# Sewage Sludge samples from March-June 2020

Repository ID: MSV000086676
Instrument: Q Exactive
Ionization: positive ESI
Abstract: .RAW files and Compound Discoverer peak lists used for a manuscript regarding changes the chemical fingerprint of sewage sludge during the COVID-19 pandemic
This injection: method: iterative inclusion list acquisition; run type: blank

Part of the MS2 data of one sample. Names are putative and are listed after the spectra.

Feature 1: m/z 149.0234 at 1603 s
75.9073 4
105.0338 6 [C7H5O+ (CO2 lost)]
121.0289 16 [C7H5O2+ (CO lost)]
121.9667 5
122.8510 3
149.0235 100 [C8H5O3+ precursor]
Feature 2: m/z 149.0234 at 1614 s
63.9598 3
65.0396 4 [C5H5+ (C3O3 lost)]
75.8901 4
75.9111 3
105.0343 6 [C7H5O+ (CO2 lost)]
111.0443 4
121.0288 18 [C7H5O2+ (CO lost)]
121.9666 4
149.0235 100 [C8H5O3+ precursor]
Feature 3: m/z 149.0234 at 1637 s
65.0397 5 [C5H5+ (C3O3 lost)]
75.9098 5
105.0340 9 [C7H5O+ (CO2 lost)]
121.0286 16 [C7H5O2+ (CO lost)]
149.0235 100 [C8H5O3+ precursor]
Feature 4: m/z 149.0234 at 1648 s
57.0811 4
65.0395 7 [C5H5+ (C3O3 lost)]
66.9748 3
79.0550 4
99.1282 4
105.0341 10 [C7H5O+ (CO2 lost)]
121.0288 17 [C7H5O2+ (CO lost)]
149.0236 100 [C8H5O3+ precursor]
Feature 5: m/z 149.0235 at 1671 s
51.9257 3
72.9606 3
76.9185 3
93.0704 4
105.0340 12 [C7H5O+ (CO2 lost)]
121.0286 19 [C7H5O2+ (CO lost)]
121.9670 4
149.0235 100 [C8H5O3+ precursor]
Feature 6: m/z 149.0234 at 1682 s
65.0395 4 [C5H5+ (C3O3 lost)]
105.0341 9 [C7H5O+ (CO2 lost)]
121.0285 15 [C7H5O2+ (CO lost)]
121.9668 5
131.0491 6
149.0235 100 [C8H5O3+ precursor]
Feature 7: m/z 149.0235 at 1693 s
63.9940 3 [C4O+•]
75.9105 3
76.9358 3
105.0341 12 [C7H5O+ (CO2 lost)]
121.0287 23 [C7H5O2+ (CO lost)]
127.9376 4
149.0236 100 [C8H5O3+ precursor]
Feature 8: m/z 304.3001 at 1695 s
58.0661 22 [C3H8N+]
75.9123 4
91.0549 75 [C7H7+]
92.0127 4
212.2373 31 [C14H30N+ (C7H8 lost)]
304.3002 100 [C21H38N+ precursor]
Feature 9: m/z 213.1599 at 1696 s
57.0709 6 [C4H9+]
75.9106 8
83.0864 8 [C6H11+]
88.0764 100 [C4H10NO+]
132.0841 7
135.1172 7 [C10H15+ (CH6N2O2 lost)]
213.1603 50 [C11H21N2O2+ precursor]
Feature 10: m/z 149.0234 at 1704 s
75.9521 3
93.0704 4
105.0341 9 [C7H5O+ (CO2 lost)]
121.0290 21 [C7H5O2+ (CO lost)]
149.0234 100 [C8H5O3+ precursor]
Feature 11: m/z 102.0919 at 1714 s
56.0199 1
56.0503 2 [C3H6N+ (C2H6O lost)]
56.9658 10
57.0711 1
60.0453 1
60.0566 1
74.0609 24 [C3H8NO+ (C2H4 lost)]
74.0972 3 [C4H12N+ (CO lost)]
79.0186 3
85.0292 1
88.0240 6
97.0082 3
102.0919 100 [C5H12NO+ precursor]
Feature 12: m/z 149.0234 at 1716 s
50.9482 3
51.9432 3
55.9938 3
96.9957 5
105.0344 5 [C7H5O+ (CO2 lost)]
121.0285 31 [C7H5O2+ (CO lost)]
149.0235 100 [C8H5O3+ precursor]

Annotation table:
1 (149.0234): Ion formula C8H5O3+; adduct and structure open.
2 (149.0234): Ion formula C8H5O3+; adduct and structure open.
3 (149.0234): Ion formula C8H5O3+; adduct and structure open. Estimated probability 1.00.
4 (149.0234): Ion formula C8H5O3+; adduct and structure open.
5 (149.0235): Ion formula C8H5O3+; adduct and structure open. Estimated probability 0.93.
6 (149.0234): Ion formula C8H5O3+; adduct and structure open. Estimated probability 1.00.
7 (149.0235): Ion formula C8H5O3+; adduct and structure open.
8 (304.3001): Benzododecinium, CCCCCCCCCCCC[N+](C)(C)Cc1ccccc1 or a close isomer (C21H38N, [M]+). Likely class: Benzene and substituted derivatives.
Chance of each structure for C21H38N [M]+: Benzododecinium, CCCCCCCCCCCC[N+](C)(C)Cc1ccccc1 0.97; other 0.03
9 (213.1599): Likely formula C11H20N2O2 ([M+H]+, ion C11H21N2O2+). Estimated probability 0.91.
10 (149.0234): Ion formula C8H5O3+; adduct and structure open.
11 (102.0919): Ion formula C5H12NO+; adduct and structure open.
12 (149.0234): Ion formula C8H5O3+; adduct and structure open. Estimated probability 0.94.
